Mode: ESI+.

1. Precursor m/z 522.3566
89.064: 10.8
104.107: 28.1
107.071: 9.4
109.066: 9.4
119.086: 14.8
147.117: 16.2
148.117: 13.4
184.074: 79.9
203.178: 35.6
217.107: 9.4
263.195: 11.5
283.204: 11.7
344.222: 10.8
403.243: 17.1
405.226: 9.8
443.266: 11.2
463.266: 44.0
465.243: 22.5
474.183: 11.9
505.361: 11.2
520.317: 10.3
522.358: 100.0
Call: Level 3: LPC 18:1 | C26H52NO7P | [M+H]+. Double-bond position and branching are not determined. Retention time: 6.0 min.
Peak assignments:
104.107 = C5H14NO+
119.086 = C9H11+
147.117 = C11H15+
184.074 = C12H10NO+
203.178 = C15H23+
522.358 = C26H53NO7P+ (precursor)

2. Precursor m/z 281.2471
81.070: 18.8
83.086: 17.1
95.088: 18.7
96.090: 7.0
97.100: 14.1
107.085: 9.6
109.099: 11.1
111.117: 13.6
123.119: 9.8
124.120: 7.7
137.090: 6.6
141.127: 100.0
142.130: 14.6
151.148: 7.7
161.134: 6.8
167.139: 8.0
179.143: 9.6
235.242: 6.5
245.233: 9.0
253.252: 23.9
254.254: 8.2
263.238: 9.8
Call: The ion is C18H33O2+. Retention time: 6.6 min.
Peak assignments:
81.070 = C6H9+
83.086 = C6H11+
97.100 = C7H13+
107.085 = C8H11+
111.117 = C8H15+
141.127 = C9H17O+
151.148 = C11H19+
179.143 = C12H19O+
235.242 = C17H31+ (CH2O2 lost)
253.252 = C17H33O+ (CO lost)
263.238 = C18H31O+ (H2O lost)

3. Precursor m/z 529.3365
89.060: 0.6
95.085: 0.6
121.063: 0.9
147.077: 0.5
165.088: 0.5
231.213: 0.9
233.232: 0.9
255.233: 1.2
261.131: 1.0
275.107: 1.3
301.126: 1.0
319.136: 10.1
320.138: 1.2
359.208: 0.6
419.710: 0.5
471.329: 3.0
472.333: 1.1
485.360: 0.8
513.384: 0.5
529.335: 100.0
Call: Ion C26H50NaO9+, likely [M+Na]+ of C26H50O9; structure open. Retention time: 6.9 min.
Peak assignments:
89.060 = C4H9O2+
95.085 = C7H11+
147.077 = C8H12NaO+
165.088 = C8H14NaO2+
255.233 = C16H31O2+
301.126 = C12H22NaO7+
529.335 = C26H50NaO9+ (precursor)
Possible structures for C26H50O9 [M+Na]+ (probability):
CCCCCCCCCCCCCC(=O)OCCOCCOCCOCCOCCOCC(=O)O (in silico): 21%
none of these: 79%

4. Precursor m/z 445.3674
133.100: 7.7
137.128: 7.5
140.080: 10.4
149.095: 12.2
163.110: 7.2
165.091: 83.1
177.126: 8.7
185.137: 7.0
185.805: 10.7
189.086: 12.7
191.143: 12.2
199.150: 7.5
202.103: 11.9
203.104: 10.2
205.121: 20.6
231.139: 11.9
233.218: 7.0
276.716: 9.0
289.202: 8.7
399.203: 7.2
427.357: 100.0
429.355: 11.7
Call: The ion is C29H49O3+. Retention time: 7.5 min.
Peak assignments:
149.095 = C10H13O+
165.091 = C10H13O2+
177.126 = C12H17O+
191.143 = C13H19O+
205.121 = C13H17O2+
427.357 = C29H47O2+ (H2O lost)

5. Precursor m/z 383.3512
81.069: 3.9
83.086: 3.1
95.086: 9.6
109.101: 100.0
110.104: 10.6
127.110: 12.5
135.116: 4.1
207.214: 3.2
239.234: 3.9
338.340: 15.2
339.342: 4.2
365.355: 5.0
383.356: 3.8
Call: Ion C24H47O3+, likely [M+H]+ of C24H46O3; structure open. Retention time: 7.8 min.
Peak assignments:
95.086 = C7H11+
109.101 = C8H13+
127.110 = C8H15O+
135.116 = C10H15+

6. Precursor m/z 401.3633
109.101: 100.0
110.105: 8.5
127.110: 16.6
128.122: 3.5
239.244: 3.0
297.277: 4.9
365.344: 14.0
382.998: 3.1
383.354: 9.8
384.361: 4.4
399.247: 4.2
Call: The ion is C24H49O4+. Another ion of the same compound would help confirm this. Retention time: 7.8 min.
Peak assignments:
109.101 = C8H13+
297.277 = C19H37O2+

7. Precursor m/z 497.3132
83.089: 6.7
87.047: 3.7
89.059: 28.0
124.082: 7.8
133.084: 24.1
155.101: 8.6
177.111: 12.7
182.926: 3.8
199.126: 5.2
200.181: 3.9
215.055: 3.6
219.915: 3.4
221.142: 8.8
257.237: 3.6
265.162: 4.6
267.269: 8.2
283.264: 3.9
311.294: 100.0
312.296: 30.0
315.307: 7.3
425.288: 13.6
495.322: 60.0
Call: Not annotated. Retention time: 7.9 min.

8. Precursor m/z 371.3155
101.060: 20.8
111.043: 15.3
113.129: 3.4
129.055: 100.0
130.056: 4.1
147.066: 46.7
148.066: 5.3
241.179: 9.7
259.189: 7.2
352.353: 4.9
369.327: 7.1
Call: Formula C22H42O4, ion [M+H]+. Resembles Di(2-ethylhexyl) adipate (CCCCC(CC)COC(=O)CCCCC(=O)OCC(CC)CCCC) but not peak for peak; possibly an isomer. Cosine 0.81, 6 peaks. Retention time: 8.3 min.
Peak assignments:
101.060 = C5H9O2+
111.043 = C6H7O2+
129.055 = C6H9O3+
147.066 = C6H11O4+
241.179 = C14H25O3+
259.189 = C14H27O4+

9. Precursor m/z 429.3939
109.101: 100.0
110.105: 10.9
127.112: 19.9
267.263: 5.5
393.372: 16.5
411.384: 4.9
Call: Ion C26H53O4+, likely [M+H]+ of C26H52O4; structure open. Retention time: 8.4 min.
Peak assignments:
109.101 = C8H13+
127.112 = C8H15O+
393.372 = C26H49O2+ (2 H2O lost)
411.384 = C26H51O3+ (H2O lost)

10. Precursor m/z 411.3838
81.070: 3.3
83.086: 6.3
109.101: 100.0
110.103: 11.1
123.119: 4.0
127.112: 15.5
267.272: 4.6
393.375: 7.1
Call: The ion is C26H51O3+. Retention time: 8.4 min.
Peak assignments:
83.086 = C6H11+
109.101 = C8H13+
127.112 = C8H15O+

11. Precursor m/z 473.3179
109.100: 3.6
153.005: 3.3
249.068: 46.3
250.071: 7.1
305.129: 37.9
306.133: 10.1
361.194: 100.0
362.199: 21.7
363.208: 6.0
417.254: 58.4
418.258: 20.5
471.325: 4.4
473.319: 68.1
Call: Ion C29H46O3P+, likely [M+H]+ of C29H45O3P; structure open. Retention time: 8.4 min.
Peak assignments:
305.129 = C17H22O3P+
361.194 = C21H30O3P+
363.208 = C21H32O3P+
417.254 = C25H38O3P+ (C4H8 lost)
473.319 = C29H46O3P+ (precursor)
Possible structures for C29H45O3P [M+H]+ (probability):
CC(C)(C)c1ccc(OP(C)(=O)Oc2ccc(C(C)(C)C)cc2C(C)(C)C)c(C(C)(C)C)c1: 25%
bis(2,4-ditert-butylphenyl) methyl phosphite, COP(Oc1ccc(C(C)(C)C)cc1C(C)(C)C)Oc1ccc(C(C)(C)C)cc1C(C)(C)C: 14%
Cc1cc(C(C)(C)C)c(OP(O)Oc2ccc(C(C)(C)C)cc2C(C)(C)C)c(C(C)(C)C)c1: 11%
none of these: 50%

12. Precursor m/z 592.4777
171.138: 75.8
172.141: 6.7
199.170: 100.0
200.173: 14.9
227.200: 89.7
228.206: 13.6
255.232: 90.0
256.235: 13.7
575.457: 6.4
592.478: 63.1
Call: Ion C32H66NO8+, likely [M+NH4]+ of C32H62O8; structure open. Retention time: 8.7 min.
Peak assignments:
171.138 = C10H19O2+
199.170 = C12H23O2+
227.200 = C14H27O2+
255.232 = C16H31O2+
592.478 = C32H66NO8+ (precursor)
Possible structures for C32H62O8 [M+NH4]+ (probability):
CCCCCCCCCCCCCC(=O)OCCOCCOCCOCCOCCOC(=O)CCCCCCC (in silico): 20%
CCCCCCCCCCCC(=O)OCCOCCOCCOCCOCCOC(=O)CCCCCCCCC: 4%
none of these: 76%

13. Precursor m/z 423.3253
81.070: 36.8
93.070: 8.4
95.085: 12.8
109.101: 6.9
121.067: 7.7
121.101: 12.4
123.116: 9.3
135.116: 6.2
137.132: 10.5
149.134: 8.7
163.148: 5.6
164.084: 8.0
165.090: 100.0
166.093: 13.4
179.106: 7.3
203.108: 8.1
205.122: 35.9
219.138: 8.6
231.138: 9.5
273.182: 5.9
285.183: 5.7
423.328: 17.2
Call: The ion is C29H43O2+. Class: Prenol lipids. Retention time: 8.7 min.
Peak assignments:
81.070 = C6H9+
93.070 = C7H9+
95.085 = C7H11+
109.101 = C8H13+
121.101 = C9H13+
123.116 = C9H15+
135.116 = C10H15+
137.132 = C10H17+
163.148 = C12H19+
165.090 = C10H13O2+
179.106 = C11H15O2+
205.122 = C13H17O2+
219.138 = C14H19O2+
231.138 = C15H19O2+
285.183 = C19H25O2+
423.328 = C29H43O2+ (precursor)
Possible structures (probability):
Vatiquinone, CC(C)=CCCC(C)=CCCC(C)=CCCC(C)(O)CCC1=C(C)C(=O)C(C)=C(C)C1=O as [M+H-H2O]+: 30%
CC(C)=CCCC(C)=CC=CC(C)=CCCC1(C)CCc2c(C)c(O)c(C)c(C)c2O1 as [M+H]+: 10%
none of these: 60%

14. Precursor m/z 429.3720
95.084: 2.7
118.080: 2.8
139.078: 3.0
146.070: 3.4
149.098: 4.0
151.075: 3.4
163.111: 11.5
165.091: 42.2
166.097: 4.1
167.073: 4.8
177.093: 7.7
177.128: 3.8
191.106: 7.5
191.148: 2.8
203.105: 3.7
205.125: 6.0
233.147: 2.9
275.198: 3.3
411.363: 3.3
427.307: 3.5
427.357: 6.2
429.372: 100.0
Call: The ion is C29H49O2+. Retention time: 9.1 min.
Peak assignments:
151.075 = C9H11O2+
163.111 = C11H15O+
165.091 = C10H13O2+
191.106 = C12H15O2+
203.105 = C13H15O2+
275.198 = C18H27O2+
411.363 = C29H47O+ (H2O lost)
429.372 = C29H49O2+ (precursor)

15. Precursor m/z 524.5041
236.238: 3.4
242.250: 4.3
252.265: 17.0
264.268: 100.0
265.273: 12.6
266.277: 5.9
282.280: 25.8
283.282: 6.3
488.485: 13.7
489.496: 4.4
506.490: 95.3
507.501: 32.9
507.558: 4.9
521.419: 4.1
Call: Cer 18:1;O2/15:0, C33H65NO3, [M+H]+; ceramide by its class-specific fragments. Double-bond positions are not determined. Retention time: 9.5 min.
Peak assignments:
264.268 = C18H34N+
282.280 = C18H36NO+
488.485 = C33H62NO+ (2 H2O lost)
506.490 = C33H64NO2+ (H2O lost)

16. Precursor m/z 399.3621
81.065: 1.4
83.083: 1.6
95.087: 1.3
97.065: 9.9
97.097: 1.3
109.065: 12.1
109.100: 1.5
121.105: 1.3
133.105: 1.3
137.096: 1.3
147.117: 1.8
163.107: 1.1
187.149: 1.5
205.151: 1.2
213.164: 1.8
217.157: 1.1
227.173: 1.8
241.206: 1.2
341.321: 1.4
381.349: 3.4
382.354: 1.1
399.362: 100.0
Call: The ion is C28H47O+. Retention time: 9.6 min.
Peak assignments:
97.065 = C6H9O+
109.065 = C7H9O+
137.096 = C9H13O+
147.117 = C11H15+
187.149 = C14H19+
213.164 = C16H21+
217.157 = C15H21O+
341.321 = C25H41+ (C3H6O lost)
381.349 = C28H45+ (H2O lost)
399.362 = C28H47O+ (precursor)
Possible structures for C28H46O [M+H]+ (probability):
CCC(C)CCCC(C)C1CCC2C3CCC4=CC(=O)CCC4(C)C3CCC12C: 29%
campest-4-en-3-one, CC(C)C(C)CCC(C)C1CCC2C3CCC4=CC(=O)CCC4(C)C3CCC12C: 10%
CCC(CCCC(C)C)C1CCC2C3CCC4=CC(=O)CCC4(C)C3CCC12C: 5%
CC(C)CCCC(C)C1CCC2C3C(C)CC4=CC(=O)CCC4(C)C3CCC12C: 4%
none of these: 52%

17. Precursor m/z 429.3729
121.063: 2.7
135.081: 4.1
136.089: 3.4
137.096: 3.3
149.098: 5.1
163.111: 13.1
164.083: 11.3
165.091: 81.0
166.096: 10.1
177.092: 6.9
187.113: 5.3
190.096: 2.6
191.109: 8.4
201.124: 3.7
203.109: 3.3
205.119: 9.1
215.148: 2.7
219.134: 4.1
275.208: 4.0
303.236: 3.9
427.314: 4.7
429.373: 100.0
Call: The ion is C29H49O2+. Retention time: 9.7 min.
Peak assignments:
137.096 = C9H13O+
163.111 = C11H15O+
164.083 = C10H12O2+•
165.091 = C10H13O2+
429.373 = C29H49O2+ (precursor)

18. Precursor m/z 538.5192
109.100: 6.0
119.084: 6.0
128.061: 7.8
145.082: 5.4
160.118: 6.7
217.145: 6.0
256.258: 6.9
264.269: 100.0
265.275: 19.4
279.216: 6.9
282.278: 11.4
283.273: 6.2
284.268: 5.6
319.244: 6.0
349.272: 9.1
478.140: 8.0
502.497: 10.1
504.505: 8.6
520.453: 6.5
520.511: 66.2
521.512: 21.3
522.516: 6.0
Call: ceramide; Cer 18:1;O2/16:0; C34H67NO3; [M+H]+. Double-bond positions are not determined. Retention time: 9.9 min.
Peak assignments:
109.100 = C8H13+
119.084 = C9H11+
264.269 = C18H34N+
282.278 = C18H36NO+
502.497 = C34H64NO+ (2 H2O lost)
520.511 = C34H66NO2+ (H2O lost)

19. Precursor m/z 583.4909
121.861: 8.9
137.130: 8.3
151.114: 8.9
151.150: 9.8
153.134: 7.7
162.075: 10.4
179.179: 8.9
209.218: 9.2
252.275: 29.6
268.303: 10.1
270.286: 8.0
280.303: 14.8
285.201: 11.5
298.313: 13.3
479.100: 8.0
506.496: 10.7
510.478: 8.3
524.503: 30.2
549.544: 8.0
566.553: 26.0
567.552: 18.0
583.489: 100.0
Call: Unassigned. Retention time: 9.9 min.

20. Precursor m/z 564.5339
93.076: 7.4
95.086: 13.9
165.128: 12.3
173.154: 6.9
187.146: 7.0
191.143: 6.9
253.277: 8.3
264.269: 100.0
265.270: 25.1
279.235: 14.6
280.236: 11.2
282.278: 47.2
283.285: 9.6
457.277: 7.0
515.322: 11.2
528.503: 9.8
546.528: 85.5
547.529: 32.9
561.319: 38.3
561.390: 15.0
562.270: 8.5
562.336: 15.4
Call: Head-group and chain ions give ceramide: Cer 18:1;O2/18:1, C36H69NO3, [M+H]+. Double-bond positions are not determined. Retention time: 9.9 min.
Peak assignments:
173.154 = C10H21O2+
191.143 = C13H19O+
264.269 = C18H34N+
282.278 = C18H36NO+

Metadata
Sample origin: Homo sapiens
Acquired on: maXis
Study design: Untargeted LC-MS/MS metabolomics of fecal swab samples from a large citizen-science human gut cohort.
Clinical group: unhealthy (not otherwise specified)
Extract: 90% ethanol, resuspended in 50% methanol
Material: feces
Title: AmericanGut3K dataset
